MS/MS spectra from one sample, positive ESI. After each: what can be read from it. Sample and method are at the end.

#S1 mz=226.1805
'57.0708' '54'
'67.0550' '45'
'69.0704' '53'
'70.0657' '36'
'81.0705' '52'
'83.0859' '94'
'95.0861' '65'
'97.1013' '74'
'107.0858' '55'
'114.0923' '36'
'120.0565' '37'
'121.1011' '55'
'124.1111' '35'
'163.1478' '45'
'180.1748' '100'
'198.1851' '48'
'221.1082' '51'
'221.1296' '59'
Ion formula C13H24NO2+; adduct and structure open. RT = 20 s.
Fragment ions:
- m/z 198.1851 C12H24NO+ (CO lost)
- m/z 180.1748 C12H22N+ (CH2O2 lost)
- m/z 163.1478 C12H19+ (CH5NO2 lost)
- m/z 121.1011 C9H13+
- m/z 120.0565 C8H8O+•
- m/z 114.0923 C6H12NO+
- m/z 107.0858 C8H11+
- m/z 97.1013 C7H13+
- m/z 95.0861 C7H11+
- m/z 83.0859 C6H11+
- m/z 81.0705 C6H9+
- m/z 70.0657 C4H8N+
- m/z 69.0704 C5H9+
- m/z 67.0550 C5H7+
- m/z 57.0708 C4H9+

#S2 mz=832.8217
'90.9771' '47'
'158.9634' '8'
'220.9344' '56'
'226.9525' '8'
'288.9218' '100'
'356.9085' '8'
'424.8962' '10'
Not annotated. RT = 52 s

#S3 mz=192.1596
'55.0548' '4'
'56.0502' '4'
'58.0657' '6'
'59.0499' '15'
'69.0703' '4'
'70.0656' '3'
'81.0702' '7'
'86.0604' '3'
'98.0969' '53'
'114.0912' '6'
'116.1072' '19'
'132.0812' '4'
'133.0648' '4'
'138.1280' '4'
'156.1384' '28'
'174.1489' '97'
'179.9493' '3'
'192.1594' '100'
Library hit: Triisopropanolamine; C9H21NO3; [M+H]+; CC(O)CN(CC(C)O)CC(C)O. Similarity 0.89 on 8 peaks. RT = 56 s.
Fragment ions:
- m/z 192.1594 C9H22NO3+ (precursor)
- m/z 174.1489 C9H20NO2+ (H2O lost)
- m/z 156.1384 C9H18NO+ (2 H2O lost)
- m/z 138.1280 C9H16N+ (3 H2O lost)
- m/z 116.1072 C6H14NO+ (C3H8O2 lost)
- m/z 114.0912 C6H12NO+ (C3H10O2 lost)
- m/z 98.0969 C6H12N+ (C3H10O3 lost)
- m/z 81.0702 C6H9+
- m/z 59.0499 C3H7O+

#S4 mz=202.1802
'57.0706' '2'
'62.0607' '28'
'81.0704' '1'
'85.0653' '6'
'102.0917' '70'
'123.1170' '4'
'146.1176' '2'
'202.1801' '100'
Putatively 4-Hydroxy-1-(2-hydroxyethyl)-2,2,6,6-tetramethylpiperidine (C11H23NO2, [M+H]+): CC1(C)CC(O)CC(C)(C)N1CCO. RT = 56 s.
Fragment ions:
- m/z 202.1801 C11H24NO2+ (precursor)
- m/z 146.1176 C7H16NO2+ (C4H8 lost)
- m/z 123.1170 C9H15+ (C2H9NO2 lost)
- m/z 102.0917 C5H12NO+
- m/z 85.0653 C5H9O+
- m/z 81.0704 C6H9+
- m/z 62.0607 C2H8NO+

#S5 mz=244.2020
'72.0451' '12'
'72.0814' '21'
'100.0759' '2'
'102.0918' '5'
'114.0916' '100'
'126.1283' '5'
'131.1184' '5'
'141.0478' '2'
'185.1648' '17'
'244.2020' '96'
Ion formula C12H26N3O2+; adduct and structure open. Likely class: Carboxylic acids and derivatives. RT = 56 s.
Fragment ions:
- m/z 244.2020 C12H26N3O2+ (precursor)
- m/z 185.1648 C10H21N2O+ (C2H5NO lost)
- m/z 131.1184 C6H15N2O+
- m/z 126.1283 C8H16N+
- m/z 114.0916 C6H12NO+
- m/z 102.0918 C5H12NO+
- m/z 72.0814 C4H10N+
- m/z 72.0451 C3H6NO+

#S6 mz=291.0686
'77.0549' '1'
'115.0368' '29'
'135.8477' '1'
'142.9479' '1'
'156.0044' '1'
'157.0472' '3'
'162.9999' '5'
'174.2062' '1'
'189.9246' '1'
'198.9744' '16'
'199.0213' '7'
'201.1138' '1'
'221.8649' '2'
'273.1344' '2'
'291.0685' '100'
Unknown. RT = 58 s

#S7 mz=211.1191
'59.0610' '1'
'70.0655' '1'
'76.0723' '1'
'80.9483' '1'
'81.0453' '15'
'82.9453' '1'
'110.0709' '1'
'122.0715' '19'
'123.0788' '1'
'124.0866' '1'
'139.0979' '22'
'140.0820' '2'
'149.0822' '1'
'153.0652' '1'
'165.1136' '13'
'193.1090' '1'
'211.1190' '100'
Ion C9H15N4O2+, likely [M+H]+ of C9H14N4O2; structure open. Likely class: Diazines. RT = 58 s.
Fragment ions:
- m/z 211.1190 C9H15N4O2+ (precursor)
- m/z 193.1090 C9H13N4O+ (H2O lost)
- m/z 165.1136 C8H13N4+ (CH2O2 lost)
- m/z 149.0822 C7H9N4+ (C2H6O2 lost)
- m/z 140.0820 C6H10N3O+ (C3H5NO lost)
- m/z 139.0979 C6H11N4+ (C3H4O2 lost)
- m/z 124.0866 C6H10N3+ (C3H5NO2 lost)
- m/z 122.0715 C6H8N3+ (C3H7NO2 lost)
- m/z 81.0453 C4H5N2+
- m/z 59.0610 C2H7N2+
Structure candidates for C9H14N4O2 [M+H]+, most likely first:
- Cc1ncc(CNC(=O)C(C)O)c(N)n1 (in silico) (19%)
- none of these (81%)

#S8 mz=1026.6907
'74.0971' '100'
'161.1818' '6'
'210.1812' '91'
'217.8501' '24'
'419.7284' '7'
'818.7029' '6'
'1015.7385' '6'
Not annotated. RT = 64 s

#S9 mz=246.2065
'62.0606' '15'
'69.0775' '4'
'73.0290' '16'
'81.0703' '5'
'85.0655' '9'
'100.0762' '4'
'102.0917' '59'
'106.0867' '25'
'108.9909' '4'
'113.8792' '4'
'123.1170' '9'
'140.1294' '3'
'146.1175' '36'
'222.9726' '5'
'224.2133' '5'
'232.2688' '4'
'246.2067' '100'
Ion C13H28NO3+, likely [M+H]+ of C13H27NO3; structure open. RT = 71 s.
Fragment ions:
- m/z 246.2067 C13H28NO3+ (precursor)
- m/z 146.1175 C7H16NO2+
- m/z 123.1170 C9H15+
- m/z 106.0867 C4H12NO2+
- m/z 102.0917 C5H12NO+
- m/z 100.0762 C5H10NO+
- m/z 85.0655 C5H9O+
- m/z 81.0703 C6H9+
- m/z 73.0290 C3H5O2+
- m/z 62.0606 C2H8NO+
Structure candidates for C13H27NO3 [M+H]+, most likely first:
- CC1(C)CC(O)CC(C)(C)N1CCOCCO (in silico) (18%)
- CC1(C)CC(OCCO)CC(C)(C)N1CCO (5%)
- CC(C)(O)CON1C(C)(C)CC(O)CC1(C)C (3%)
- none of these (74%)

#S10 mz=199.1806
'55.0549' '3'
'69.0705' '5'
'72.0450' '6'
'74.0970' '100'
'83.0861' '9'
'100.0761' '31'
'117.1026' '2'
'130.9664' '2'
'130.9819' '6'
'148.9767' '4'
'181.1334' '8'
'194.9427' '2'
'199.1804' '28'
Ion C11H23N2O+, likely [M+H]+ of C11H22N2O; structure open. Likely class: Organic carbonic acids and derivatives. RT = 72 s.
Fragment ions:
- m/z 199.1804 C11H23N2O+ (precursor)
- m/z 100.0761 C5H10NO+ (C6H13N lost)
- m/z 83.0861 C6H11+
- m/z 74.0970 C4H12N+
- m/z 72.0450 C3H6NO+
- m/z 69.0705 C5H9+
Structure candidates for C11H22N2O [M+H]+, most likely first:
- 3-cyclohexyl-1,1-diethylurea, CCN(CC)C(=O)NC1CCCCC1 (20%)
- none of these (80%)

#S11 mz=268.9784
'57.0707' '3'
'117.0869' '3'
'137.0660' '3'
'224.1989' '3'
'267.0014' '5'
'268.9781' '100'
No annotation. RT = 74 s

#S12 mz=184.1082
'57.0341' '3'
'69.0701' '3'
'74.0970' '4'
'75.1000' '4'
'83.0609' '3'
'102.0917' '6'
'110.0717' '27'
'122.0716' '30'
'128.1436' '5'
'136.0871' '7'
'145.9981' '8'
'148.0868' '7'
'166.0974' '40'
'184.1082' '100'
Ion C8H14N3O2+, likely [M+H]+ of C8H13N3O2; structure open. RT = 75 s.
Fragment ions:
- m/z 184.1082 C8H14N3O2+ (precursor)
- m/z 166.0974 C8H12N3O+ (H2O lost)
- m/z 148.0868 C8H10N3+ (2 H2O lost)
- m/z 136.0871 C7H10N3+ (CH4O2 lost)
- m/z 122.0716 C6H8N3+ (C2H6O2 lost)
- m/z 110.0717 C5H8N3+ (C3H6O2 lost)
- m/z 102.0917 C5H12NO+ (C3H2N2O lost)
- m/z 83.0609 C4H7N2+
- m/z 74.0970 C4H12N+
- m/z 69.0701 C5H9+
- m/z 57.0341 C3H5O+
Structure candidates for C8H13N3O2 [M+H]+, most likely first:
- 3-[(4-methylpyrimidin-2-yl)amino]propane-1,2-diol, Cc1ccnc(NCC(O)CO)n1 (9%)
- 3-[(5-methylpyrimidin-2-yl)amino]propane-1,2-diol, Cc1cnc(NCC(O)CO)nc1 (5%)
- 2-[(5-methylpyrimidin-2-yl)amino]propane-1,3-diol, Cc1cnc(NC(CO)CO)nc1 (5%)
- 3-(pyrazin-2-ylmethylamino)propane-1,2-diol, OCC(O)CNCc1cnccn1 (3%)
- none of these (78%)

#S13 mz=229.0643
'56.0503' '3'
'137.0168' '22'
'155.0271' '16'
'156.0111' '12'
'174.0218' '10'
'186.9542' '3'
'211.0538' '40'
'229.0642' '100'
Ion formula C9H13N2O3S+; adduct and structure open. RT = 83 s.
Fragment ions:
- m/z 229.0642 C9H13N2O3S+ (precursor)
- m/z 211.0538 C9H11N2O2S+ (H2O lost)
- m/z 174.0218 C6H8NO3S+ (C3H5N lost)
- m/z 156.0111 C6H6NO2S+ (C3H7NO lost)
- m/z 155.0271 C6H7N2OS+ (C3H6O2 lost)
- m/z 137.0168 C6H5N2S+ (C3H8O3 lost)
- m/z 56.0503 C3H6N+

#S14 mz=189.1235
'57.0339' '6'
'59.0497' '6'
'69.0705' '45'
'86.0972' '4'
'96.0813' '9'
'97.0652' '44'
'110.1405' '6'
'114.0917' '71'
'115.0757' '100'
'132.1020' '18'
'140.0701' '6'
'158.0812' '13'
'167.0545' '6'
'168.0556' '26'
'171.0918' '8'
Ion C8H17N2O3+, likely [M+H]+ of C8H16N2O3; structure open. RT = 83 s.
Fragment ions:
- m/z 158.0812 C7H12NO3+ (CH5N lost)
- m/z 140.0701 C7H10NO2+ (CH7NO lost)
- m/z 132.1020 C6H14NO2+ (C2H3NO lost)
- m/z 115.0757 C6H11O2+ (C2H6N2O lost)
- m/z 114.0917 C6H12NO+ (C2H5NO2 lost)
- m/z 97.0652 C6H9O+ (C2H8N2O2 lost)
- m/z 96.0813 C6H10N+ (C2H7NO3 lost)
- m/z 86.0972 C5H12N+
- m/z 69.0705 C5H9+
- m/z 59.0497 C3H7O+
- m/z 57.0339 C3H5O+

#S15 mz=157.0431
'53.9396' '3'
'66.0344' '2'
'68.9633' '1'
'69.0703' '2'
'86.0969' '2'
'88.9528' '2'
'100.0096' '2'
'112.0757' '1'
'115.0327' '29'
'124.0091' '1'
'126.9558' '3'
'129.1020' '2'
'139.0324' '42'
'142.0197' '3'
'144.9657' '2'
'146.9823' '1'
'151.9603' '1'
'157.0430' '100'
Ion C6H9N2OS+, likely [M+H]+ of C6H8N2OS; structure open. RT = 89 s.
Fragment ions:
- m/z 157.0430 C6H9N2OS+ (precursor)
- m/z 139.0324 C6H7N2S+ (H2O lost)
- m/z 115.0327 C4H7N2S+ (C2H2O lost)
Structure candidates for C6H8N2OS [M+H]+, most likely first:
- N1-(4-methyl-1,3-thiazol-2-yl)acetamide, CC(=O)Nc1nc(C)cs1 (24%)
- N-(5-methyl-1,3-thiazol-4-yl)acetamide, CC(=O)Nc1ncsc1C (3%)
- none of these (73%)

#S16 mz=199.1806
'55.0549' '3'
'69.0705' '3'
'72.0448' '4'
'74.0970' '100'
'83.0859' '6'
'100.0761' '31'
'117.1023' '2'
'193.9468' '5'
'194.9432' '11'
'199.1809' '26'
Ion C11H23N2O+, likely [M+H]+ of C11H22N2O; structure open. Likely class: Organic carbonic acids and derivatives. RT = 94 s.
Fragment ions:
- m/z 199.1809 C11H23N2O+ (precursor)
- m/z 100.0761 C5H10NO+ (C6H13N lost)
- m/z 83.0859 C6H11+
- m/z 74.0970 C4H12N+
- m/z 72.0448 C3H6NO+
Structure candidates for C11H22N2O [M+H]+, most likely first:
- 3-cyclohexyl-1,1-diethylurea, CCN(CC)C(=O)NC1CCCCC1 (20%)
- none of these (80%)

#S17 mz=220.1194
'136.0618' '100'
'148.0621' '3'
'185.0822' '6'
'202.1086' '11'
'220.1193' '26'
Ion formula C10H14N5O+; adduct and structure open. Likely class: Imidazopyrimidines. RT = 102 s.
Fragment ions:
- m/z 220.1193 C10H14N5O+ (precursor)
- m/z 202.1086 C10H12N5+ (H2O lost)
- m/z 185.0822 C10H9N4+ (H2O + NH3 lost)
- m/z 136.0618 C5H6N5+ (C5H8O lost)

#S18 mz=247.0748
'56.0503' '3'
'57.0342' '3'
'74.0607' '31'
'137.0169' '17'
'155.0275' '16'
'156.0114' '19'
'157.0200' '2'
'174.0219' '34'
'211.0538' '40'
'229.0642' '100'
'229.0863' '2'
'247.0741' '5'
Ion C9H15N2O4S+, likely [M+H]+ of C9H14N2O4S; structure open. Likely class: Azoles. RT = 106 s.
Fragment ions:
- m/z 247.0741 C9H15N2O4S+ (precursor)
- m/z 229.0642 C9H13N2O3S+ (H2O lost)
- m/z 211.0538 C9H11N2O2S+ (2 H2O lost)
- m/z 174.0219 C6H8NO3S+ (C3H7NO lost)
- m/z 156.0114 C6H6NO2S+ (C3H9NO2 lost)
- m/z 155.0275 C6H7N2OS+ (C3H8O3 lost)
- m/z 137.0169 C6H5N2S+
- m/z 74.0607 C3H8NO+
Structure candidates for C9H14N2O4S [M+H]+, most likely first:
- CC(O)c1nc(C(=O)NC(CO)CO)cs1 (in silico) (10%)
- none of these (90%)

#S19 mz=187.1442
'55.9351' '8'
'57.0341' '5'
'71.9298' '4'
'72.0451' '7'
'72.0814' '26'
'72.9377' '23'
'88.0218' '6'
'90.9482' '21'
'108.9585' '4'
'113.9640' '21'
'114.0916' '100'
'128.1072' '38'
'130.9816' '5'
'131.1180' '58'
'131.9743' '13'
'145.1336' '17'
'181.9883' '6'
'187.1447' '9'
Ion C9H19N2O2+, likely [M+H]+ of C9H18N2O2; structure open. Likely class: Carboxylic acids and derivatives. RT = 109 s.
Fragment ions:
- m/z 187.1447 C9H19N2O2+ (precursor)
- m/z 145.1336 C7H17N2O+ (C2H2O lost)
- m/z 131.1180 C6H15N2O+ (C3H4O lost)
- m/z 128.1072 C7H14NO+ (C2H5NO lost)
- m/z 114.0916 C6H12NO+ (C3H7NO lost)
- m/z 72.0814 C4H10N+
- m/z 72.0451 C3H6NO+
- m/z 57.0341 C3H5O+
Structure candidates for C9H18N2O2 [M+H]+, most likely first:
- N-(4-acetamidobutyl)propanamide, CCC(=O)NCCCCNC(C)=O (in silico) (23%)
- none of these (77%)

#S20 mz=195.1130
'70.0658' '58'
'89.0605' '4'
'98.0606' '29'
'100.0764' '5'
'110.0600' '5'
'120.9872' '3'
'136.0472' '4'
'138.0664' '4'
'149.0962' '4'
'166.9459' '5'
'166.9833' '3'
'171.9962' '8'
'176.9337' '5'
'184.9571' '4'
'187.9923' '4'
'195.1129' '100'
Ion formula C10H15N2O2+; adduct and structure open. RT = 121 s.
Fragment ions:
- m/z 195.1129 C10H15N2O2+ (precursor)
- m/z 110.0600 C6H8NO+ (C4H7NO lost)
- m/z 100.0764 C5H10NO+ (C5H5NO lost)
- m/z 98.0606 C5H8NO+ (C5H7NO lost)
- m/z 70.0658 C4H8N+

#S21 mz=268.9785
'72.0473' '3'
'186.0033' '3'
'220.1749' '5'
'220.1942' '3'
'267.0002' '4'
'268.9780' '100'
Not annotated. RT = 123 s

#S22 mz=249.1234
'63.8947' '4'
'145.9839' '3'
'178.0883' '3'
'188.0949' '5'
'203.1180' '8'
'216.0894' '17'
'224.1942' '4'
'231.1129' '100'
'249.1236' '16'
Ion C13H17N2O3+, likely [M+H]+ of C13H16N2O3; structure open. RT = 128 s.
Fragment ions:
- m/z 249.1236 C13H17N2O3+ (precursor)
- m/z 231.1129 C13H15N2O2+ (H2O lost)
- m/z 216.0894 C12H12N2O2+•
- m/z 203.1180 C12H15N2O+ (CH2O2 lost)
Structure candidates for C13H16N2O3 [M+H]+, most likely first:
- Cc1c(N)c(O)c2c(C)c3n(c2c1O)CCC3O (5%)
- Cc1c(CO)c2c(n1C)C(=O)C=C(N(C)C)C2=O (5%)
- CC1=C(N2CC2)C(=O)C(CCO)=C(N2CC2)C1=O (3%)
- none of these (87%)

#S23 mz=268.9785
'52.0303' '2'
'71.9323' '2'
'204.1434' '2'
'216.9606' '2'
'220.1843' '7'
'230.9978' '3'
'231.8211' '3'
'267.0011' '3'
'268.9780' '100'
Not annotated. RT = 144 s

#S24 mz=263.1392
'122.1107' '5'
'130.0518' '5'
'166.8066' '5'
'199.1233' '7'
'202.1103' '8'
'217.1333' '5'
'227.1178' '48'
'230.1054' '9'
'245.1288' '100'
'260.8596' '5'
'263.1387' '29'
Ion C14H19N2O3+, likely [M+H]+ of C14H18N2O3; structure open. RT = 150 s.
Fragment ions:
- m/z 263.1387 C14H19N2O3+ (precursor)
- m/z 245.1288 C14H17N2O2+ (H2O lost)
- m/z 227.1178 C14H15N2O+ (2 H2O lost)
- m/z 217.1333 C13H17N2O+ (CH2O2 lost)
- m/z 199.1233 C13H15N2+ (CH2O2 + H2O lost)
Structure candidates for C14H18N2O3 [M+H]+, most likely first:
- Cc1cc2ncc(CC(O)C(O)CO)nc2cc1C (in silico) (5%)
- Cc1cc2nc(C3CC(O)C(CO)O3)[nH]c2cc1C (in silico) (4%)
- Cc1ncnc2c1CC=C2C1CC(CO)C(O)C1O (3%)
- none of these (88%)

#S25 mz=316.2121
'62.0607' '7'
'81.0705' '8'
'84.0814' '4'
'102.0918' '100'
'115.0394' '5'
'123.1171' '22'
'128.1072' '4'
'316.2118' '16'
Ion C16H30NO5+, likely [M+H]+ of C16H29NO5; structure open. Likely class: Fatty Acyls. RT = 163 s.
Fragment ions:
- m/z 316.2118 C16H30NO5+ (precursor)
- m/z 123.1171 C9H15+
- m/z 115.0394 C5H7O3+
- m/z 102.0918 C5H12NO+
- m/z 81.0705 C6H9+
- m/z 62.0607 C2H8NO+
Structure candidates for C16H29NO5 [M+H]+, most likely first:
- COC(=O)CCC(=O)OCCN1C(C)(C)CC(O)CC1(C)C (11%)
- CC1(C)CC(OC(=O)CCCC(=O)O)CC(C)(C)N1CCO (in silico) (3%)
- COC(=O)CCC(=O)OC1CC(C)(C)N(CCO)C(C)(C)C1 (in silico) (3%)
- none of these (83%)

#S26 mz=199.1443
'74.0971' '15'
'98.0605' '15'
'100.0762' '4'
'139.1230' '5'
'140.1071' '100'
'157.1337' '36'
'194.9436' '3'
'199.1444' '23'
Ion formula C10H19N2O2+; adduct and structure open. RT = 163 s.
Fragment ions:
- m/z 199.1444 C10H19N2O2+ (precursor)
- m/z 157.1337 C8H17N2O+ (C2H2O lost)
- m/z 140.1071 C8H14NO+ (C2H5NO lost)
- m/z 139.1230 C8H15N2+ (C2H4O2 lost)
- m/z 100.0762 C5H10NO+ (C5H9NO lost)
- m/z 98.0605 C5H8NO+
- m/z 74.0971 C4H12N+

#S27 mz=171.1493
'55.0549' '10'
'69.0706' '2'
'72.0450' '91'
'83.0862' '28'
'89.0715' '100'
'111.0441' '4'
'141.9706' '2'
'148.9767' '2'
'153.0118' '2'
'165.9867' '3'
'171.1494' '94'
Ion C9H19N2O+, likely [M+H]+ of C9H18N2O; structure open. RT = 166 s.
Fragment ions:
- m/z 171.1494 C9H19N2O+ (precursor)
- m/z 89.0715 C3H9N2O+ (C6H10 lost)
- m/z 83.0862 C6H11+ (C3H8N2O lost)
- m/z 72.0450 C3H6NO+ (C6H13N lost)
- m/z 55.0549 C4H7+
Structure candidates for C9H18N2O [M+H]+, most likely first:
- 3-Cyclohexyl-1,1-dimethylurea, CN(C)C(=O)NC1CCCCC1 (28%)
- none of these (72%)

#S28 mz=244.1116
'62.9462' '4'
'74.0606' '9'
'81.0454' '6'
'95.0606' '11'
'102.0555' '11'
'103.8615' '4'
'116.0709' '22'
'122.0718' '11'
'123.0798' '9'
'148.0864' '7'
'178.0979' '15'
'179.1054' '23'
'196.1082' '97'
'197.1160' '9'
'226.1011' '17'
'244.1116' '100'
Ion formula probably C10H18N3O2S+. RT = 170 s.
Fragment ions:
- m/z 244.1116 C10H18N3O2S+ (precursor)
- m/z 226.1011 C10H16N3OS+ (H2O lost)
- m/z 196.1082 C9H14N3O2+ (CH4S lost)
- m/z 179.1054 C9H13N3O+•
- m/z 178.0979 C9H12N3O+ (CH6OS lost)
- m/z 148.0864 C8H10N3+ (C2H8O2S lost)
- m/z 122.0718 C6H8N3+
- m/z 116.0709 C5H10NO2+
- m/z 102.0555 C4H8NO2+
- m/z 95.0606 C5H7N2+
- m/z 81.0454 C4H5N2+
- m/z 74.0606 C3H8NO+

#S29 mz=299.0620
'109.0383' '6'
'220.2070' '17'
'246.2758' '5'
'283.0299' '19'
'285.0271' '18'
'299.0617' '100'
Unknown. RT = 177 s

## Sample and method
Organism or sample type: Stanieria cyanosphaera SAG 33.87
Acquired on: Q Exactive HF
Material: culture supernatant (SPE)
Method: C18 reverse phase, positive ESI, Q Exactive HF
Extract: solid-phase extraction of supernatant
Data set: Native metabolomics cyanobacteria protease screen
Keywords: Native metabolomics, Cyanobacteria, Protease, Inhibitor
